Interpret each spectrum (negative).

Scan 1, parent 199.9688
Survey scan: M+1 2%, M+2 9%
74.0068:4072 <C2H4NS->|80.9650:8656 <HO3S->|112.9370:1239 <HO3S2- loss of C3H5NO2>|120.0122:2802 <C3H6NO2S- loss of SO3>|136.0071:9999 <C3H6NO3S- loss of O2S>|162.8389:748|164.8357:771|199.9689:6606 <C3H6NO5S2- (precursor)>
Annotation: Putatively Cysteine-S-sulfate (C3H7NO5S2, [M-H]-): NC(CSS(=O)(=O)O)C(=O)O. Compound class: Organic acids and derivatives / Carboxylic acids and derivatives. RT 0.7 min. CE 30.

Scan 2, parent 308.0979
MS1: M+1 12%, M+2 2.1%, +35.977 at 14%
87.0086:9999 <C3H3O3->|98.0610:646 <C5H8NO->|119.0348:369 <C4H7O4->|170.0455:2179 <C7H8NO4->
Annotation: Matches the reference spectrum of N-acetylneuraminate. Formula C11H19NO9, ion [M-H]-, structure CC(=O)NC1C(O)CC(O)(C(=O)O)OC1C(O)C(O)CO. Ambiguous: Aceneuramic acid (CC(=O)NC(C(O)CC(=O)C(=O)O)C(O)C(O)C(O)CO) fits too. Class: Organic oxygen compounds / Organooxygen compounds. RT 0.7 min. CE 30.

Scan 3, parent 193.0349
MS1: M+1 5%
44.9982:655 <CHO2->|59.0137:9516 <C2H3O2->|71.0138:2368 <C3H3O2->|72.9930:9130 <C2HO3->|73.0294:3462 <C3H5O2->|80.9650:1681|85.0294:3840 <C4H5O2->|89.0243:4013 <C3H5O3->|95.0137:684 <C5H3O2- loss of CH6O5>|101.0242:4653 <C4H5O3- loss of C2H4O4>|
103.0034:4973 <C3H3O4- loss of C3H6O3>|111.0197:1452|113.0242:9999 <C5H5O3- loss of CH4O4>|131.0347:3203 <C5H7O4- loss of CH2O3>|133.0140:2248 <C4H5O5- loss of C2H4O2>|157.0140:1173 <C6H5O5- loss of 2 H2O>|158.8463:2444|193.0347:2766 <C6H9O7- (precursor)>
Annotation: Composition C6H9O7-; not identified further. Likely class: Organooxygen compounds. RT 0.7 min. CE 30.

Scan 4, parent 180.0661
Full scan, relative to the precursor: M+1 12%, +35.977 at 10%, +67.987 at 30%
59.0138:144|72.0090:979 <C2H2NO2->|74.0246:396 <C2H4NO2- glycinate>|78.9862:135|80.9650:125|92.9200:124|93.0344:883 <C6H5O- loss of C3H5NO2>|94.9250:107|106.0419:184|119.0499:1482 <C8H7O- loss of CH3NO2>|
119.9469:133|121.9437:98|136.0764:269 <C8H10NO- loss of CO2>|136.9106:124|163.0395:4438 <C9H7O3- loss of NH3>|180.0662:9999 <C9H10NO3- (precursor)>
Annotation: [M-H]- of Tyrosine (C9H11NO3); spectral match. NC(Cc1ccc(O)cc1)C(=O)O. Class: Organic acids and derivatives > Carboxylic acids and derivatives. RT 0.7 min. CE 30.

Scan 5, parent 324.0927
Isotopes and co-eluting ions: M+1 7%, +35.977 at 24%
61.9884:251|87.0086:8197 <C3H3O3->|92.9281:238|96.9697:421|111.0199:355|114.0558:1117 <C5H8NO2->|116.0350:9999 <C4H6NO3->|119.9465:232|124.0075:366|132.0302:213|
133.0142:438|146.0465:249|186.0404:3650 <C7H8NO5->|199.9677:207|236.0781:259|266.0894:613|287.9859:202
Annotation: C11H19NO10, seen as [M-H]-. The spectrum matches N-Glycolylneuraminic acid, O=C(CO)NC1C(O)CC(O)(C(=O)O)OC1C(O)C(O)CO (MSI level 2). No standard was run, so an isomer is possible. Belongs to Organic oxygen compounds > Organooxygen compounds. RT 0.7 min. CE 30.

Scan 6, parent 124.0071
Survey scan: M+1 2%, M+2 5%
79.9573:703|106.9803:51 <C2H3O3S- loss of NH3>|124.0070:9999 <C2H6NO3S- (precursor)>
Annotation: Best structure, with high confidence: Taurine, NCCS(=O)(=O)O (C2H7NO3S, [M-H]-). Likely class: Organic sulfonic acids and derivatives. RT 0.7 min. CE 30.
Ranked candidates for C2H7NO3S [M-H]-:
Taurine, NCCS(=O)(=O)O, p=97%
something else, p=3%

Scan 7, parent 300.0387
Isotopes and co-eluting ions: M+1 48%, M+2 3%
78.9188:1200|92.9277:712|94.9249:672|96.9220:284|96.9600:5019 <HO4S->|96.9693:1449|124.0070:1170 <C2H6NO3S->|132.0297:804|133.0140:334 <C4H5O5->|138.9706:2074 <C2H3O5S->|
146.0460:273|167.0208:2208|180.0660:578|181.9660:238|198.9913:9999 <C4H7O7S->|225.9865:253|282.0285:3278 <C8H12NO8S- loss of H2O>|300.0388:9154 <C8H14NO9S- (precursor)>
Annotation: [M-H]- of C8H15NO9S; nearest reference CC(=O)NC(C=O)C(O)C(OS(=O)(=O)O)C(O)CO, or a close isomer. Belongs to Organic oxygen compounds > Organooxygen compounds. RT 0.7 min. CE 30.

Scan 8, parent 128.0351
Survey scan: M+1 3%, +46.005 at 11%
41.9985:56 <CNO- loss of C4H6O2>|44.9981:61 <CHO2- loss of C4H5NO>|57.0344:84 <C3H5O- loss of C2HNO2>|84.0453:79 <C4H6NO- loss of CO2>|85.0294:326 <C4H5O2- loss of HNCO>|128.0349:9999 <C5H6NO3- (precursor)>
Annotation: Composition C5H6NO3-; not identified further. May be an in-source fragment. RT 0.7 min. CE 30.

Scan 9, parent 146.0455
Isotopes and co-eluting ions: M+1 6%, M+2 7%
61.9882:339|72.0454:284|74.0246:850 <C2H4NO2- loss of C3H4O2>|84.0453:479 <C4H6NO- loss of CH2O3>|98.0245:205|102.0558:8642 <C4H8NO2- loss of CO2>|116.0350:1200 <C4H6NO3- loss of CH2O>|128.0350:6352 <C5H6NO3- loss of H2O>|146.0454:9999 <C5H8NO4- (precursor)>
Annotation: Composition C5H8NO4-; not identified further. Likely class: Carboxylic acids and derivatives. RT 0.8 min. CE 30.

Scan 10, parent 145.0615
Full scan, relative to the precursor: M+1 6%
41.9984:333|72.0453:180 <C3H6NO- loss of C2H3NO2>|74.0246:1041 <C2H4NO2- glycinate>|84.0454:975 <C4H6NO- loss of CH3NO2>|101.0241:264|101.0718:550 <C4H9N2O- loss of CO2>|102.0558:5678 <C4H8NO2- loss of HNCO>|109.0405:2514 <C5H5N2O- loss of 2 H2O>|116.0350:814 <C4H6NO3- loss of CH3N>|127.0510:6962 <C5H7N2O2- loss of H2O>|
128.0350:5947 <C5H6NO3- loss of NH3>|145.0615:9999 <C5H9N2O3- (precursor)>
Annotation: Level 2: Glutamine | C5H10N2O3 | [M-H]- | OC(=O)C(N)CCC(N)=O. (Carboxylic acids and derivatives). RT 0.8 min. CE 30.

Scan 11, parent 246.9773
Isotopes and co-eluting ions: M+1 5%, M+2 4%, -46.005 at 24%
118.0506:257|128.0349:670|141.0666:280|146.0455:214|167.0206:9999 <C5H3N4O3- loss of SO3>|185.0564:625
Annotation: Composition C5H3N4O6S-; not identified further. RT 0.8 min. CE 30.

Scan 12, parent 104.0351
44.9981:301|59.0137:254|72.0089:204|74.0246:9389 <C2H4NO2- loss of CH2O>|75.0085:547 <C2H3O3- loss of CH3N>|104.0351:9999 <C3H6NO3- (precursor)>
Annotation: Composition C3H6NO3-; not identified further. Likely class: Carboxylic acids and derivatives. RT 0.8 min. CE 30.

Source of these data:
Sample origin: Mus musculus
Instrument: Thermo Orbitrap Exploris 120
Sample: strain: C57BL/6J; material: ileal contents; dose: 12 mg/kg; extract: 80% methanol-water; treatment: sodium fluoride (gavage); time: 8 weeks
Data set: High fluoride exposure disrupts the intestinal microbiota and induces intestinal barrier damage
